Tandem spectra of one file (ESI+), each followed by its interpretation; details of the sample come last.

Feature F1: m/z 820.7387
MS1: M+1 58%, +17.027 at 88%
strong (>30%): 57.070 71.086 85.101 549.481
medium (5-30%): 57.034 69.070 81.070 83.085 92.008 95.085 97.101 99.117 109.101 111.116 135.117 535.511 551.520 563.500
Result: Likely formula C51H94O6 ([M+NH4]+, ion C51H98NO6+). Class: Glycerolipids. Estimated probability 0.97. RT 1618 s. CE 30.
Annotated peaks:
57.034 C3H5O+
57.070 C4H9+
69.070 C5H9+
71.086 C5H11+
81.070 C6H9+
83.085 C6H11+
85.101 C6H13+
95.085 C7H11+
97.101 C7H13+
99.117 C7H15+
109.101 C8H13+
111.116 C8H15+
135.117 C10H15+
563.500 C36H67O4+

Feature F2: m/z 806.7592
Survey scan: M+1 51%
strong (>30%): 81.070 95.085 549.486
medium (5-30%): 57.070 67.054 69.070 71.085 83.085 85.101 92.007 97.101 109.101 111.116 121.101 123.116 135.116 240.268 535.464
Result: Composition C51H100NO5+; not identified further. Class: Glycerolipids. Estimated probability 0.99. RT 1584 s. CE 30.
Annotated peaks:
57.070 C4H9+
67.054 C5H7+
69.070 C5H9+
71.085 C5H11+
81.070 C6H9+
83.085 C6H11+
85.101 C6H13+
95.085 C7H11+
97.101 C7H13+
109.101 C8H13+
111.116 C8H15+
121.101 C9H13+
123.116 C9H15+
135.116 C10H15+
240.268 C16H34N+
549.486 C35H65O4+

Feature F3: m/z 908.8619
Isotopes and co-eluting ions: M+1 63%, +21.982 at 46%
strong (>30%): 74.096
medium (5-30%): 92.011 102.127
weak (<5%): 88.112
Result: Composition C57H114NO6+; not identified further. Class: Glycerolipids. Estimated probability 0.96. RT 1625 s. CE 30.

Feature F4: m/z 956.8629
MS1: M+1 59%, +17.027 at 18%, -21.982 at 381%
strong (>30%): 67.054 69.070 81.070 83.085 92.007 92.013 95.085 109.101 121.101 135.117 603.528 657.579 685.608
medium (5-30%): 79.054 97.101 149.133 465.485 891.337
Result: Composition C61H114NO6+; not identified further. Class: Glycerolipids. Estimated probability 0.98. RT 1609 s. CE 30.
Annotated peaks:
67.054 C5H7+
69.070 C5H9+
79.054 C6H7+
81.070 C6H9+
83.085 C6H11+
95.085 C7H11+
97.101 C7H13+
109.101 C8H13+
121.101 C9H13+
135.117 C10H15+
149.133 C11H17+
657.579 C43H77O4+

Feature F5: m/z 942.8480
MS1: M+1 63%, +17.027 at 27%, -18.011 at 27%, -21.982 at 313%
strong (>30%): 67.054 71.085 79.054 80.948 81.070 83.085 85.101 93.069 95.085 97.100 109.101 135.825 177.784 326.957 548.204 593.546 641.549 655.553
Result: Composition C60H112NO6+; not identified further. Class: Glycerolipids. Estimated probability 1.00. RT 1609 s. CE 30.
Annotated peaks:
67.054 C5H7+
71.085 C5H11+
79.054 C6H7+
81.070 C6H9+
83.085 C6H11+
85.101 C6H13+
93.069 C7H9+
95.085 C7H11+
97.100 C7H13+
109.101 C8H13+
641.549 C42H73O4+
655.553 C42H73NO4+•

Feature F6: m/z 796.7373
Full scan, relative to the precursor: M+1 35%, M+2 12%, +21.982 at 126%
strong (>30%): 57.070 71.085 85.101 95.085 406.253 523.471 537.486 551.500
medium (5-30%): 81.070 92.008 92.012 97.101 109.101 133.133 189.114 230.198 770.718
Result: Composition C49H98NO6+; not identified further. Class: Glycerolipids. Estimated probability 1.00. RT 1647 s. CE 30.
Annotated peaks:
57.070 C4H9+
71.085 C5H11+
81.070 C6H9+
85.101 C6H13+
95.085 C7H11+
97.101 C7H13+
109.101 C8H13+
189.114 C12H15NO+•
523.471 C33H63O4+
537.486 C34H65O4+
551.500 C35H67O4+

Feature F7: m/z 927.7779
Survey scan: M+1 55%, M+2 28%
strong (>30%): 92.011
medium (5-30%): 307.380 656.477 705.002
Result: Ion formula probably C57H108KO6+. RT 1669 s. CE 30.
Annotated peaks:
656.477 C39H69KO5+•

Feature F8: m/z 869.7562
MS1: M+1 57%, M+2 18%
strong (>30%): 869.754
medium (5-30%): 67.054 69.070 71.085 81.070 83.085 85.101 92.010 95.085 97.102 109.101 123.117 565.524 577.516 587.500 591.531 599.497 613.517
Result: Likely formula C54H102O6 ([M+Na]+, ion C54H102NaO6+). Class: Glycerolipids. Estimated probability 0.91. RT 1587 s. CE 30.
Annotated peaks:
67.054 C5H7+
69.070 C5H9+
71.085 C5H11+
81.070 C6H9+
83.085 C6H11+
85.101 C6H13+
95.085 C7H11+
97.102 C7H13+
109.101 C8H13+
123.117 C9H15+
591.531 C36H72NaO4+
599.497 C37H68NaO4+
869.754 C54H102NaO6+ precursor

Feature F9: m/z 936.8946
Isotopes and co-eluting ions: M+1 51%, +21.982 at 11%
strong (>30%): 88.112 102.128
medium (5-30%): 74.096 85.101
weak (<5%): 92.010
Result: Composition C59H118NO6+; not identified further. Class: Glycerolipids. Estimated probability 0.99. RT 1614 s. CE 30.
Annotated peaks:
85.101 C6H13+

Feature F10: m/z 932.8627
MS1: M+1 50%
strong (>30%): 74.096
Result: Composition C59H114NO6+; not identified further. Class: Glycerolipids. Estimated probability 0.96. RT 1571 s. CE 30.

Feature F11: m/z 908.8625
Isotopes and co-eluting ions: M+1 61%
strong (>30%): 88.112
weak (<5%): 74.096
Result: Composition C57H114NO6+; not identified further. Estimated probability 0.97. RT 1590 s. CE 30.

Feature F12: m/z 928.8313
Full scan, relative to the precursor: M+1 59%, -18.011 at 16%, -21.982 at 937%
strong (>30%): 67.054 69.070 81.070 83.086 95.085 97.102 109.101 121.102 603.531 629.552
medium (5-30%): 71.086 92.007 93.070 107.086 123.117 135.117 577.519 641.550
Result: Likely formula C59H106O6 ([M+NH4]+, ion C59H110NO6+). Class: Glycerolipids. Estimated probability 0.97. RT 1575 s. CE 30.
Annotated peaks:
67.054 C5H7+
69.070 C5H9+
71.086 C5H11+
81.070 C6H9+
83.086 C6H11+
93.070 C7H9+
95.085 C7H11+
97.102 C7H13+
107.086 C8H11+
109.101 C8H13+
121.102 C9H13+
123.117 C9H15+
135.117 C10H15+
577.519 C37H69O4+
641.550 C42H73O4+

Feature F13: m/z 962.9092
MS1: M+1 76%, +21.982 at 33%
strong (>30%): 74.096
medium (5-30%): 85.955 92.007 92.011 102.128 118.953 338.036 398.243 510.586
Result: Composition C61H120NO6+; not identified further. Class: Glycerolipids. Estimated probability 0.97. RT 1667 s. CE 30.

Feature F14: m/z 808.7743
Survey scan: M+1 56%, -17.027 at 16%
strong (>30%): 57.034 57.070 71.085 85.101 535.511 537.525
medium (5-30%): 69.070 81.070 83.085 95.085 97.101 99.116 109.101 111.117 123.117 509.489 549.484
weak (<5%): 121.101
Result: Likely formula C51H98O5 ([M+NH4]+, ion C51H102NO5+). Class: Glycerolipids. Estimated probability 0.97. RT 1604 s. CE 30.
Annotated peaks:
57.034 C3H5O+
57.070 C4H9+
69.070 C5H9+
71.085 C5H11+
81.070 C6H9+
83.085 C6H11+
85.101 C6H13+
95.085 C7H11+
97.101 C7H13+
99.116 C7H15+
109.101 C8H13+
111.117 C8H15+
121.101 C9H13+
123.117 C9H15+

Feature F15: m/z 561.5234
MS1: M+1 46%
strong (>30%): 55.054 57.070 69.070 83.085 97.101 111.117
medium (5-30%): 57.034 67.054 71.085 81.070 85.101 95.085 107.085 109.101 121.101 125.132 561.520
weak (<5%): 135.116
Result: Ion formula probably C37H69O3+. This ion alone may not settle the call. Estimated probability 0.73. RT 1597 s. CE 30.
Annotated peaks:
55.054 C4H7+
57.034 C3H5O+
57.070 C4H9+
67.054 C5H7+
69.070 C5H9+
71.085 C5H11+
81.070 C6H9+
83.085 C6H11+
85.101 C6H13+
95.085 C7H11+
97.101 C7H13+
107.085 C8H11+
109.101 C8H13+
111.117 C8H15+
121.101 C9H13+
125.132 C9H17+
135.116 C10H15+
561.520 C37H69O3+ precursor

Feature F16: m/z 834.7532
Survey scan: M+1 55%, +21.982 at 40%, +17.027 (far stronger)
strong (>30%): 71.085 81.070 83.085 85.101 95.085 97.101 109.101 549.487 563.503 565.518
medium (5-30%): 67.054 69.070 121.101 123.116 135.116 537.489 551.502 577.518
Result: Likely formula C52H96O6 ([M+NH4]+, ion C52H100NO6+). Class: Glycerolipids. Estimated probability 0.99. RT 1584 s. CE 30.
Annotated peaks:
67.054 C5H7+
69.070 C5H9+
71.085 C5H11+
81.070 C6H9+
83.085 C6H11+
85.101 C6H13+
95.085 C7H11+
97.101 C7H13+
109.101 C8H13+
121.101 C9H13+
123.116 C9H15+
135.116 C10H15+
549.487 C35H65O4+
551.502 C35H67O4+
563.503 C36H67O4+
565.518 C36H69O4+
577.518 C37H69O4+

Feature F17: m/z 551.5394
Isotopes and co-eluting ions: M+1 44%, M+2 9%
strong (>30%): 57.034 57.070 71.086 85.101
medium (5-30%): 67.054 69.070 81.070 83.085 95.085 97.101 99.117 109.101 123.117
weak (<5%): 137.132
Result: Ion C36H71O3+; neutral C36H70O3, RDBE 2; structure open. RT 1619 s. CE 30.
Annotated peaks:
57.034 C3H5O+
57.070 C4H9+
67.054 C5H7+
69.070 C5H9+
71.086 C5H11+
81.070 C6H9+
83.085 C6H11+
85.101 C6H13+
95.085 C7H11+
97.101 C7H13+
99.117 C7H15+
109.101 C8H13+
123.117 C9H15+

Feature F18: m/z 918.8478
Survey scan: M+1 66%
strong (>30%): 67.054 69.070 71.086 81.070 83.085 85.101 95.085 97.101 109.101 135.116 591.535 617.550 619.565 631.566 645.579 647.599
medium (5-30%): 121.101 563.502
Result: Level 3: TG 55:2 | C58H108O6 | [M+NH4]+. RT 1638 s. CE 30.
Annotated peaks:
67.054 C5H7+
69.070 C5H9+
71.086 C5H11+
81.070 C6H9+
83.085 C6H11+
85.101 C6H13+
95.085 C7H11+
97.101 C7H13+
109.101 C8H13+
121.101 C9H13+
135.116 C10H15+
563.502 C36H67O4+
591.535 C38H71O4+
617.550 C40H73O4+
619.565 C40H75O4+
631.566 C41H75O4+
645.579 C42H77O4+

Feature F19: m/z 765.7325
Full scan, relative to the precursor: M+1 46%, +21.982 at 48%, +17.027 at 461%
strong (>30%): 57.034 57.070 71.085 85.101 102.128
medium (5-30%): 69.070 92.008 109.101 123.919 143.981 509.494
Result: Ion formula probably C49H97O5+. RT 1608 s. CE 30.
Annotated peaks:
57.034 C3H5O+
57.070 C4H9+
69.070 C5H9+
71.085 C5H11+
85.101 C6H13+
109.101 C8H13+

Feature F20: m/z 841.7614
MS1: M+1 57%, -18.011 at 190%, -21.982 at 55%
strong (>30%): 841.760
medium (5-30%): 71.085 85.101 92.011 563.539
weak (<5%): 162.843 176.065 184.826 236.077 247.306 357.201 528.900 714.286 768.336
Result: Ion formula probably C53H102NaO5+. RT 1652 s. CE 30.
Annotated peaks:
71.085 C5H11+
85.101 C6H13+
563.539 C37H71O3+
841.760 C53H102NaO5+ precursor

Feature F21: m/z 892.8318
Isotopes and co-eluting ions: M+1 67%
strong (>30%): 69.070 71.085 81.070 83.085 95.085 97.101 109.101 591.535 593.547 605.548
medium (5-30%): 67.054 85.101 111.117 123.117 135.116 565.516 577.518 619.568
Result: Level 3: TG 53:1 | C56H106O6 | [M+NH4]+. RT 1630 s. CE 30.
Annotated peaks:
67.054 C5H7+
69.070 C5H9+
71.085 C5H11+
81.070 C6H9+
83.085 C6H11+
85.101 C6H13+
95.085 C7H11+
97.101 C7H13+
109.101 C8H13+
111.117 C8H15+
123.117 C9H15+
135.116 C10H15+
565.516 C36H69O4+
577.518 C37H69O4+
591.535 C38H71O4+
593.547 C38H73O4+
605.548 C39H73O4+

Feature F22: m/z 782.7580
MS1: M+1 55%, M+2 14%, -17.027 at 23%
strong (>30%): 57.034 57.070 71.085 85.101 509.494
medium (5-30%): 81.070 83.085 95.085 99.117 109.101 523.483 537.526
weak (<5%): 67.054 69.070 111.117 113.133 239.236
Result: Likely formula C49H96O5 ([M+NH4]+, ion C49H100NO5+). Class: Glycerolipids. Estimated probability 0.93. RT 1607 s. CE 30.
Annotated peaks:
57.034 C3H5O+
57.070 C4H9+
69.070 C5H9+
71.085 C5H11+
81.070 C6H9+
83.085 C6H11+
85.101 C6H13+
95.085 C7H11+
99.117 C7H15+
109.101 C8H13+

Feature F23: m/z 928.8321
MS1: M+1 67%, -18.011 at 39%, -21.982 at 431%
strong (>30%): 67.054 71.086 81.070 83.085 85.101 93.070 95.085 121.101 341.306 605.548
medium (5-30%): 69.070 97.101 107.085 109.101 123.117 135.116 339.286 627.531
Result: Composition C59H110NO6+; not identified further. Class: Glycerolipids. Estimated probability 1.00. RT 1597 s. CE 30.
Annotated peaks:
67.054 C5H7+
69.070 C5H9+
71.086 C5H11+
81.070 C6H9+
83.085 C6H11+
85.101 C6H13+
93.070 C7H9+
95.085 C7H11+
97.101 C7H13+
107.085 C8H11+
109.101 C8H13+
121.101 C9H13+
123.117 C9H15+
135.116 C10H15+
341.306 C24H39N+•
605.548 C39H73O4+

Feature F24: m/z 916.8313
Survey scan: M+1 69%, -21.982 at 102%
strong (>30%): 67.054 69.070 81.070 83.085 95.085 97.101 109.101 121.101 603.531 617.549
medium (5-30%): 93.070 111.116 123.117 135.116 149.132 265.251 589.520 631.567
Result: Ion formula probably C58H110NO6+. RT 1588 s. CE 30.
Annotated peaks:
67.054 C5H7+
69.070 C5H9+
81.070 C6H9+
83.085 C6H11+
93.070 C7H9+
95.085 C7H11+
97.101 C7H13+
109.101 C8H13+
111.116 C8H15+
121.101 C9H13+
123.117 C9H15+
135.116 C10H15+
149.132 C11H17+
265.251 C18H33O+
589.520 C38H69O4+
603.531 C39H71O4+
617.549 C40H73O4+

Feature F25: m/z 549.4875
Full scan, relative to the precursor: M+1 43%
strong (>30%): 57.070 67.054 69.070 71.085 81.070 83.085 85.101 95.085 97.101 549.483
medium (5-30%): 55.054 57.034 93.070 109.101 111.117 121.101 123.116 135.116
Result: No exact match. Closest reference: DG 34:1 ([M+H-H2O]+ 577.5190), shifted by -28.0313 (-C2H4). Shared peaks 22, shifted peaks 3. That gives C35H65O4+. RT 1606 s. CE 30.
Annotated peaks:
55.054 C4H7+
57.034 C3H5O+
57.070 C4H9+
67.054 C5H7+
69.070 C5H9+
71.085 C5H11+
81.070 C6H9+
83.085 C6H11+
85.101 C6H13+
93.070 C7H9+
95.085 C7H11+
97.101 C7H13+
109.101 C8H13+
111.117 C8H15+
121.101 C9H13+
123.116 C9H15+
135.116 C10H15+
549.483 C35H65O4+ precursor

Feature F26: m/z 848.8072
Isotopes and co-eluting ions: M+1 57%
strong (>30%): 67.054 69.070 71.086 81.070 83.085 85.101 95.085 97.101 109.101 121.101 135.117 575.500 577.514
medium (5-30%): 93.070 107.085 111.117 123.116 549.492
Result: Composition C54H106NO5+; not identified further. This ion alone may not settle the call. Estimated probability 0.91. RT 1625 s. CE 30.
Annotated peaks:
67.054 C5H7+
69.070 C5H9+
71.086 C5H11+
81.070 C6H9+
83.085 C6H11+
85.101 C6H13+
93.070 C7H9+
95.085 C7H11+
97.101 C7H13+
107.085 C8H11+
109.101 C8H13+
111.117 C8H15+
121.101 C9H13+
123.116 C9H15+
135.117 C10H15+

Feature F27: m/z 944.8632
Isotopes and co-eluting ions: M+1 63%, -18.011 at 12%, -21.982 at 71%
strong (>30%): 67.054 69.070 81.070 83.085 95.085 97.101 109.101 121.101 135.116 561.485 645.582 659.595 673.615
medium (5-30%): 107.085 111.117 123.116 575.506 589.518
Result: Lipid: TG 57:3 (C60H110O6, [M+NH4]+). Only the total of carbons and double bonds is known. RT 1634 s. CE 30.
Annotated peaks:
67.054 C5H7+
69.070 C5H9+
81.070 C6H9+
83.085 C6H11+
95.085 C7H11+
97.101 C7H13+
107.085 C8H11+
109.101 C8H13+
111.117 C8H15+
121.101 C9H13+
123.116 C9H15+
135.116 C10H15+
561.485 C36H65O4+
589.518 C38H69O4+
645.582 C42H77O4+
659.595 C43H79O4+

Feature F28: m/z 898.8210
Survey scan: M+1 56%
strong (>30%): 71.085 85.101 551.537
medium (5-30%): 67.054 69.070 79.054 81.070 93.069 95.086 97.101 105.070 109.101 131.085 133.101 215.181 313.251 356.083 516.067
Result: Composition C58H108NO5+; not identified further. This ion alone may not settle the call. Estimated probability 0.96. RT 1603 s. CE 30.
Annotated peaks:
67.054 C5H7+
69.070 C5H9+
71.085 C5H11+
79.054 C6H7+
81.070 C6H9+
85.101 C6H13+
93.069 C7H9+
95.086 C7H11+
97.101 C7H13+
105.070 C8H9+
109.101 C8H13+
131.085 C10H11+
133.101 C10H13+
313.251 C22H33O+
551.537 C36H71O3+

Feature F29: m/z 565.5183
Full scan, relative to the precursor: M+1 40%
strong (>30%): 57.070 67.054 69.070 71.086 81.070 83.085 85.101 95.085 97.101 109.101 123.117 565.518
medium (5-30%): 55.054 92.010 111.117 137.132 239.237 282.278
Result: Composition C36H69O4+; not identified further. Class: Glycerolipids. Estimated probability 0.93. RT 1590 s. CE 30.
Annotated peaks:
55.054 C4H7+
57.070 C4H9+
67.054 C5H7+
69.070 C5H9+
71.086 C5H11+
81.070 C6H9+
83.085 C6H11+
85.101 C6H13+
95.085 C7H11+
97.101 C7H13+
109.101 C8H13+
111.117 C8H15+
123.117 C9H15+
137.132 C10H17+
239.237 C16H31O+
565.518 C36H69O4+ precursor

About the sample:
Sample origin: Mus musculus
Acquired on: Thermo Q Exactive Orbitrap
Strain: 3T3-L1
Dose: 100 uM
Treatment: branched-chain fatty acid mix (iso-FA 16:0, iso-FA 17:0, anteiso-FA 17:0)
Genotype: wild type
Time: 96 h
Material: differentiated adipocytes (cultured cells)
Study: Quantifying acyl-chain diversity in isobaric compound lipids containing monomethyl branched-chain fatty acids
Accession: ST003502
